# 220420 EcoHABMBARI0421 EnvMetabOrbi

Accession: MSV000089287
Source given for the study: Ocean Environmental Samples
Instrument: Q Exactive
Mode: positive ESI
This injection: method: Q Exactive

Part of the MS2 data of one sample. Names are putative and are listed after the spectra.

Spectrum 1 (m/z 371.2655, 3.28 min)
89.060(0.260);
128.071(0.150) C6H10NO2+;
133.086(0.160);
182.154(0.206) C11H20NO+;
210.149(1.000) C12H20NO2+;
227.176(0.232) C12H23N2O2+;
244.202(0.203) C12H26N3O2+;
337.213(0.374);
354.239(0.436) C18H32N3O4+ (NH3 lost);
371.266(0.248) C18H35N4O4+ (precursor)
Spectrum 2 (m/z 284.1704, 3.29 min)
75.044(0.064) C3H7O2+;
89.060(0.182) C4H9O2+;
115.075(0.089) C6H11O2+;
117.055(1.000) C5H9O3+;
133.086(0.278) C6H13O3+;
161.081(0.062);
191.128(0.062) C9H19O4+ (C2H7NO3 lost);
266.149(0.091);
267.144(0.224) C11H23O7+ (NH3 lost);
267.181(0.094)
Spectrum 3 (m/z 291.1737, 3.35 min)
84.081(0.347) C5H10N+;
132.084(1.000) C6H14NS+;
273.123(0.033);
291.173(0.248) C13H27N2O3S+ (precursor)
Spectrum 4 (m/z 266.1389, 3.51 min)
80.050(0.309) C5H6N+;
95.086(0.152) C7H11+;
119.086(0.112) C9H11+;
126.055(0.200) C6H8NO2+;
191.107(0.124) C12H15O2+ (C2H5NO2 lost);
202.123(0.162) C13H16NO+ (CH2O2 + H2O lost);
220.133(0.216) C13H18NO2+ (CH2O2 lost);
248.091(0.243);
248.129(0.325) C14H18NO3+ (H2O lost);
266.139(1.000) C14H20NO4+ (precursor)
Spectrum 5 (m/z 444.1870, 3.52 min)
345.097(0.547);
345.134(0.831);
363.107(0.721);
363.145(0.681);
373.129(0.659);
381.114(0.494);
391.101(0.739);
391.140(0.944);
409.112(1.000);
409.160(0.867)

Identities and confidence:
1 (371.2655): Ion C18H35N4O4+, likely [M+H]+ of C18H34N4O4; structure open. Estimated probability 0.83.
Structure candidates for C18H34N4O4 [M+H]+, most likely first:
  N'-[6-[(6-amino-6-oxohexanoyl)amino]hexyl]hexanediamide, NC(=O)CCCCC(=O)NCCCCCCNC(=O)CCCCC(N)=O, p=0.49
  not listed, p=0.51
2 (284.1704): Ion C11H26NO7+, likely [M+NH4]+ of C11H22O7; structure open.
3 (291.1737): Ion C13H27N2O3S+, likely [M+H]+ of C13H26N2O3S; structure open.
4 (266.1389): The ion is C14H20NO4+.
5 (444.1870): No annotation.
